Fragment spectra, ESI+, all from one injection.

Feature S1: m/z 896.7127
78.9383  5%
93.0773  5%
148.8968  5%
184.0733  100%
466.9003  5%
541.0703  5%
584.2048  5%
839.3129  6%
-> PC 44:3, C52H98NO8P, [M+H]+; phosphatidylcholine by its class-specific fragments. Only the total of carbons and double bonds is known.
Assigned peaks: m/z 184.0733 C5H15NO4P+

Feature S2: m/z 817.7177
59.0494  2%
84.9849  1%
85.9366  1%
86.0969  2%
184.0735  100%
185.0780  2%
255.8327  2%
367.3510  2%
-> [M+H]+ of SM 42:0;O2, C47H97N2O6P (rule-based lipid annotation).
Assigned peaks: m/z 184.0735 C5H15NO4P+

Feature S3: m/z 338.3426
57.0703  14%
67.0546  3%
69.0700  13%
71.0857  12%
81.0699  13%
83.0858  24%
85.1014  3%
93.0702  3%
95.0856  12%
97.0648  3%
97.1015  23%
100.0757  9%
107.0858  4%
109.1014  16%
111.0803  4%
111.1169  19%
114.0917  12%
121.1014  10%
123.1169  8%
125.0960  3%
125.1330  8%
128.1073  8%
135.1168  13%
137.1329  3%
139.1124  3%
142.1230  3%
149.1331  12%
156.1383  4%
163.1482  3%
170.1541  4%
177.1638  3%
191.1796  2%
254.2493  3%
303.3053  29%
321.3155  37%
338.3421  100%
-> [M+H]+ of FA 22:1 amide, C22H43NO; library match, given at the level the spectrum supports. Double-bond position and branching are not determined. Compound class: fatty acid amide.
Assigned peaks: m/z 57.0703 C4H9+ | m/z 67.0546 C5H7+ | m/z 69.0700 C5H9+ | m/z 71.0857 C5H11+ | m/z 81.0699 C6H9+ | m/z 83.0858 C6H11+ | m/z 85.1014 C6H13+ | m/z 93.0702 C7H9+ | m/z 95.0856 C7H11+ | m/z 97.0648 C6H9O+ | m/z 97.1015 C7H13+ | m/z 100.0757 C5H10NO+ | m/z 107.0858 C8H11+ | m/z 109.1014 C8H13+ | m/z 111.0803 C7H11O+ | m/z 111.1169 C8H15+ | m/z 114.0917 C6H12NO+ | m/z 121.1014 C9H13+ | m/z 123.1169 C9H15+ | m/z 125.0960 C8H13O+ | m/z 125.1330 C9H17+ | m/z 128.1073 C7H14NO+ | m/z 135.1168 C10H15+ | m/z 137.1329 C10H17+ | m/z 139.1124 C9H15O+ | m/z 142.1230 C8H16NO+ | m/z 149.1331 C11H17+ | m/z 156.1383 C9H18NO+ | m/z 163.1482 C12H19+ | m/z 170.1541 C10H20NO+ | m/z 177.1638 C13H21+ | m/z 254.2493 C16H32NO+ (loss of C6H12) | m/z 303.3053 C22H39+ (loss of H2O + NH3) | m/z 321.3155 C22H41O+ (loss of NH3) | m/z 338.3421 C22H44NO+ precursor

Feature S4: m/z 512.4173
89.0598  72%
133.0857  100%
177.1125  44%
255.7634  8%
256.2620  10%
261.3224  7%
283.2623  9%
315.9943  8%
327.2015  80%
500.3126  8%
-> Likely formula C26H54O8 ([M+NH4]+, ion C26H58NO8+). Class: Organooxygen compounds.
Assigned peaks: m/z 89.0598 C4H9O2+ | m/z 133.0857 C6H13O3+ | m/z 177.1125 C8H17O4+ | m/z 327.2015 C14H31O8+
Chance of each structure for C26H54O8 [M+NH4]+: Dodecylheptaglycol, CCCCCCCCCCCCOCCOCCOCCOCCOCCOCCOCCO 30% | CCCCCCCCCCC(C)OCCOCCOCCOCCOCCOCCOCCO (in silico) 5% | not listed 65%

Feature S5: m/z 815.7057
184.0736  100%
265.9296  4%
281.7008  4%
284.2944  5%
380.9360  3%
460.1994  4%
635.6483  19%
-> [M+H]+ of SM 42:1;O2, C47H95N2O6P (rule-based lipid annotation). Only the total of carbons and double bonds is known.
Assigned peaks: m/z 184.0736 C5H15NO4P+ | m/z 284.2944 C18H38NO+

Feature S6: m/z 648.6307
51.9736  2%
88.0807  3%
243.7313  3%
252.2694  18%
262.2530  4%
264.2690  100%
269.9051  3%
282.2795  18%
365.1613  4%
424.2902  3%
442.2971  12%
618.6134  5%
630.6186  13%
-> Fragments are those of a ceramide. Mass fits Cer 18:1;O2/24:1, C42H81NO3, as [M+H]+.
Assigned peaks: m/z 252.2694 C17H34N+ | m/z 262.2530 C18H32N+ | m/z 264.2690 C18H34N+ | m/z 282.2795 C18H36NO+ | m/z 630.6186 C42H80NO2+ (loss of H2O)

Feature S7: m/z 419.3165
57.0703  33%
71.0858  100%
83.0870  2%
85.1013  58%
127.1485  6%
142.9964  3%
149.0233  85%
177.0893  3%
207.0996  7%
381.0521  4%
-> C26H43O4+ fits the precursor and fragments; [M+H]+ of C26H42O4. Structure not assigned.
Assigned peaks: m/z 57.0703 C4H9+ | m/z 71.0858 C5H11+ | m/z 85.1013 C6H13+ | m/z 127.1485 C9H19+ | m/z 149.0233 C8H5O3+

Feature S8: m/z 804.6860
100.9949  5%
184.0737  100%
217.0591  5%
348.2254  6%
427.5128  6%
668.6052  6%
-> ether phosphatidylcholine; PC O-38:0; C46H94NO7P; [M+H]+.
Assigned peaks: m/z 184.0737 C5H15NO4P+

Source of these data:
Species: Homo sapiens
Acquired on: Thermo Q Exactive Orbitrap
Study design: Lipidomics of prostate cancer 22Rv1 cells comparing control with two CRISPR knockouts of THEM6, a gene linked to treatment resistance and lipid homeostasis. Each cell line was extracted in three biological replicates with three technical injections each.
Material: prostate cancer cells
Extract: butanol-methanol 1:1
Strain: 22Rv1
Genotype: THEM6 knockout 1 (CRISPR)
Sample: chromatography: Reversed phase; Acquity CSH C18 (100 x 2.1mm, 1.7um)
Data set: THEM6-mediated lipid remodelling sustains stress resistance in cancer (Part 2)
